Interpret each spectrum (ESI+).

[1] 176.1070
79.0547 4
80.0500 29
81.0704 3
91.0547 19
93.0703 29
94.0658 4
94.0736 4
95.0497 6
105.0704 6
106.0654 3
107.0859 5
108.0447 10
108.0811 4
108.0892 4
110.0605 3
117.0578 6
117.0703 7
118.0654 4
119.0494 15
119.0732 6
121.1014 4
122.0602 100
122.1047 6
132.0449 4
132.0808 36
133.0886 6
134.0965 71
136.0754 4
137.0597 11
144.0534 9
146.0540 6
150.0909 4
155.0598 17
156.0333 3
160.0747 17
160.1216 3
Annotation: The ion is C11H14NO+. Confidence 1.00. RT 10.6 min.

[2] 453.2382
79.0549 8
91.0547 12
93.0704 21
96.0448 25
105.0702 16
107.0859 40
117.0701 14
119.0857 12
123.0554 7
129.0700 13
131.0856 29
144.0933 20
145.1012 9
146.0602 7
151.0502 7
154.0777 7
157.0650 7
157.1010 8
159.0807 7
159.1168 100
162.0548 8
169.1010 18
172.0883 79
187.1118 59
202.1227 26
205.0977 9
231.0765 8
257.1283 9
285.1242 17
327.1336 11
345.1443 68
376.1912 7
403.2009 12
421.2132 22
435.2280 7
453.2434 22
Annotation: The ion is C26H33N2O5+. Confidence 0.92. RT 10.5 min.

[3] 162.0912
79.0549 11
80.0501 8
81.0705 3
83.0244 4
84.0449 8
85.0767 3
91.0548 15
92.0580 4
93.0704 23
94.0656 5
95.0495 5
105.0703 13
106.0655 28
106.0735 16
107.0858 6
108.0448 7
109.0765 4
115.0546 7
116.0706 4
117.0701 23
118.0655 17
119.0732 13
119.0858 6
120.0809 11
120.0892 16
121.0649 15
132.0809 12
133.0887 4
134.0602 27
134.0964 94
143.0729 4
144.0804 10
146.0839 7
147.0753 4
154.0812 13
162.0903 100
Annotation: Assigned ions: 134.0964 C9H12N+, 134.0602 C8H8NO+, 118.0655 C8H8N+, 117.0701 C9H9+, 106.0655 C7H8N+, 93.0704 C7H9+. The ion is C10H12NO+. Confidence 0.99. RT 10.6 min.

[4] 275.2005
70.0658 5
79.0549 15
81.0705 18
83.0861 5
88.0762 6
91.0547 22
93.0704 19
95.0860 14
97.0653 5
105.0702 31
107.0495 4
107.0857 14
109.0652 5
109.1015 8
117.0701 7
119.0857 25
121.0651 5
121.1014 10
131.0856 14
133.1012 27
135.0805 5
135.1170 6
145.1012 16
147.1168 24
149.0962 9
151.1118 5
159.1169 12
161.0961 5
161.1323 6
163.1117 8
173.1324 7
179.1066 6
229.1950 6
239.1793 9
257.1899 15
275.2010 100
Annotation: Assigned ions: 133.1012 C10H13+, 105.0702 C8H9+. Precursor ion composition C18H27O2+; no structure assigned. RT 10.5 min.

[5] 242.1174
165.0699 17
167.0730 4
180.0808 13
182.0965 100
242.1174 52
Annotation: Assigned ions: 182.0965 C13H12N+, 180.0808 C13H10N+, 165.0699 C13H9+. The ion is C15H16NO2+. Confidence 1.00. RT 10.9 min.

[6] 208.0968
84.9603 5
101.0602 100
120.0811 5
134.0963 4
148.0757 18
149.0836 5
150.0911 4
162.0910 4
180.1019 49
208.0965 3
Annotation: The ion is C11H14NO3+. Confidence 0.99. RT 10.3 min.

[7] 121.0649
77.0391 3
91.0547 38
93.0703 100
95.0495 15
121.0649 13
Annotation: Main product ions: 95.0495 C6H7O+, 93.0703 C7H9+, 91.0547 C7H7+. The ion is C8H9O+. Confidence 1.00. RT 10.7 min.

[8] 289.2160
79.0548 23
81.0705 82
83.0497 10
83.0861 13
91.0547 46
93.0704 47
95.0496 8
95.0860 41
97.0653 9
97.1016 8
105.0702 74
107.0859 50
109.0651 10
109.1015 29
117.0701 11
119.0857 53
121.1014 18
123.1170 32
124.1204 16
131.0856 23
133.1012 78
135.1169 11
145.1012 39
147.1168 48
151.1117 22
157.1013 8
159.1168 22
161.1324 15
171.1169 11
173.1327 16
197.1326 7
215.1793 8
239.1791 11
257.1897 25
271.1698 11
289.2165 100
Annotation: The ion is C19H29O2+. Confidence 1.00. RT 10.5 min.

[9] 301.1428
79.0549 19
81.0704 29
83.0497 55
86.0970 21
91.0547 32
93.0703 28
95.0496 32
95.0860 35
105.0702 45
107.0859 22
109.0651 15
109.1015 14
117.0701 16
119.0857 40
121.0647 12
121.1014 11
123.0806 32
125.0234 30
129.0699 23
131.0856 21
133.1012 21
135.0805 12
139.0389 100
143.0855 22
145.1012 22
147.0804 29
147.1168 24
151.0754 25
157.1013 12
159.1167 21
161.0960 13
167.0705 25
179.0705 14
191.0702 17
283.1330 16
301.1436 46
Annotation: Fragments: 139.0389 C7H7O3+, 119.0857 C9H11+, 105.0702 C8H9+, 83.0497 C5H7O+. The ion is best explained as C18H21O4+. RT 10.4 min.

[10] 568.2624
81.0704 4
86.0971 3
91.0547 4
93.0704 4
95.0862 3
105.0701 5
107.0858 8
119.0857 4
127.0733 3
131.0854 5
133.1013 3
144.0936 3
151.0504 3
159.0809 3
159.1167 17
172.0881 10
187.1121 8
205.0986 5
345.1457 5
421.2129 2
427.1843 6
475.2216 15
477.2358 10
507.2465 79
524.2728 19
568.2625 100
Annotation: Main product ions: 524.2728 C27H39N3NaO6+, 507.2465 C27H36N2NaO6+, 159.1167 C12H15+. C28H39N3NaO8+; most likely C28H39N3O8 as [M+Na]+. No structure assigned. Confidence 0.89. RT 10.5 min.
Chance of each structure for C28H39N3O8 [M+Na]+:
  COC1C=CC=C(C)C(=O)NC2=CC(=O)C(N)=C(CC(C)CC(OC)C(O)C(C)C=C(C)C1OC(N)=O)C2=O, p=0.15
  none of these, p=0.85

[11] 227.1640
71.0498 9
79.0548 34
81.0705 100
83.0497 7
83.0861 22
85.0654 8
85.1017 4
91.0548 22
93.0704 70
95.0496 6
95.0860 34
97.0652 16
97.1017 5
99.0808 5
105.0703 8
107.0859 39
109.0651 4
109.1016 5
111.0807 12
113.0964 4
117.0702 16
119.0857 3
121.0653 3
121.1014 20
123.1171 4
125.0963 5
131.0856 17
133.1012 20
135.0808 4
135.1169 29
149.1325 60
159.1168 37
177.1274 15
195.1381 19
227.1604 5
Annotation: Main product ions: 93.0704 C7H9+, 81.0705 C6H9+. The ion is C13H23O3+. Confidence 1.00. RT 10.8 min.

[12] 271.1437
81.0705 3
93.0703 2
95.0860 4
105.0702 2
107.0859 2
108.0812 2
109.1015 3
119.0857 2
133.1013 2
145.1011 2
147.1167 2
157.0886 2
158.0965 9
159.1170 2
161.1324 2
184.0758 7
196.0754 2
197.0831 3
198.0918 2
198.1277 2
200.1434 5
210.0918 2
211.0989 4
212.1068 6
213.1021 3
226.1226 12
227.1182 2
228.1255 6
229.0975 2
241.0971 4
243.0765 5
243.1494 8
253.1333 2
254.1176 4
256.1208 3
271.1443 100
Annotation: Fragments: 243.1494 C15H19N2O+, 226.1226 C15H16NO+, 184.0758 C12H10NO+, 158.0965 C11H12N+. Best formula C16H18N2O2 as [M+H]+; not identified further. RT 10.5 min.

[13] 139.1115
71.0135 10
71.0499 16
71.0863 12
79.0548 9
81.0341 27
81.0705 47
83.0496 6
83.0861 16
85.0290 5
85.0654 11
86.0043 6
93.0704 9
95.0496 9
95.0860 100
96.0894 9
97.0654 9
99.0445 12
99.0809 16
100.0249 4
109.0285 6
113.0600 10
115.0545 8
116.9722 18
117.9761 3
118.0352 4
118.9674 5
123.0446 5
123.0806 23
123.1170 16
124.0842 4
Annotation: The ion is C9H15O+. Confidence 0.99. RT 10.4 min.

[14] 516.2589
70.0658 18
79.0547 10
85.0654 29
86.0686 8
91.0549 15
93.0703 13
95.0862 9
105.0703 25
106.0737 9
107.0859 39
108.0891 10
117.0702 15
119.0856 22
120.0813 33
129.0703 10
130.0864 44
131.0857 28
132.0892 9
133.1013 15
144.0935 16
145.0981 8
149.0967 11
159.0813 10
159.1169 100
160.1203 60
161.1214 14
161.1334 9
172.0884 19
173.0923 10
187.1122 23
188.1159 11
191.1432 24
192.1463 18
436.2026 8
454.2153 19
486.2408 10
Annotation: Main product ions: 159.1169 C12H15+, 130.0864 C6H12NO2+, 120.0813 C8H10N+, 107.0859 C8H11+. The ion is C28H38NO8+. Confidence 0.94. RT 10.4 min.

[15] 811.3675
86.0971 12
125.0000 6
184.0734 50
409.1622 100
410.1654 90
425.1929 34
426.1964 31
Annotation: No annotation. RT 10.7 min.

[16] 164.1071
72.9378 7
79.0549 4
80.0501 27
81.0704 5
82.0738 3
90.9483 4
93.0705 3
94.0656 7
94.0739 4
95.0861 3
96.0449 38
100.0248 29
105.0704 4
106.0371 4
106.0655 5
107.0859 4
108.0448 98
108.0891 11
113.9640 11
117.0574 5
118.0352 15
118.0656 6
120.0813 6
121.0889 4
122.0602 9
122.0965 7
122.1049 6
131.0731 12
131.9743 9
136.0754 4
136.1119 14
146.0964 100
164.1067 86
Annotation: C10H14NO+; most likely C10H13NO as [M+H]+. No structure assigned. Confidence 0.90. RT 10.9 min.
Chance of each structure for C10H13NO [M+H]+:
  Methcathinone, CNC(C)C(=O)c1ccccc1, p=0.25
  2,3,6,7-Tetrahydro-7-methylcyclopent[b]azepin-8(1H)-one, CC1CC2=C(NCCC=C2)C1=O, p=0.04
  none of these, p=0.71

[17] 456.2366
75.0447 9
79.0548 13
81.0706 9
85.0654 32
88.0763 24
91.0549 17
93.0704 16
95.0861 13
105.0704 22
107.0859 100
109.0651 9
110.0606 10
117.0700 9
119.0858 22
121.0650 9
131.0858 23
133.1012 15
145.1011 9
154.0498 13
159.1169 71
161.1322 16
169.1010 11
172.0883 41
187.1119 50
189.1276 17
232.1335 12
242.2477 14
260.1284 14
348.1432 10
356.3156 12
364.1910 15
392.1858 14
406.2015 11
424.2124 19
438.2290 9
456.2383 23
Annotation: The ion is C26H34NO6+. Confidence 0.97. RT 10.4 min.
Chance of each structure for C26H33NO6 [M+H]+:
  COC1C=CC=CC=CCC(O)C(C)C(O)C(C)=CCCC2=CC(=O)C=C(NC(=O)C1)C2=O, p=0.14
  none of these, p=0.86

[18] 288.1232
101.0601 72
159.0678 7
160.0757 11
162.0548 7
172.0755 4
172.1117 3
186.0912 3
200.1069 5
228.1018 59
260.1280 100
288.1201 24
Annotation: Fragment formulas: 260.1280 C15H18NO3+, 228.1018 C14H14NO2+, 101.0601 C5H9O2+. The ion is C16H18NO4+. Confidence 0.99. RT 10.6 min.

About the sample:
Study organism: Streptomyces
MS platform: Q Exactive
This injection: extract: methanol
Study: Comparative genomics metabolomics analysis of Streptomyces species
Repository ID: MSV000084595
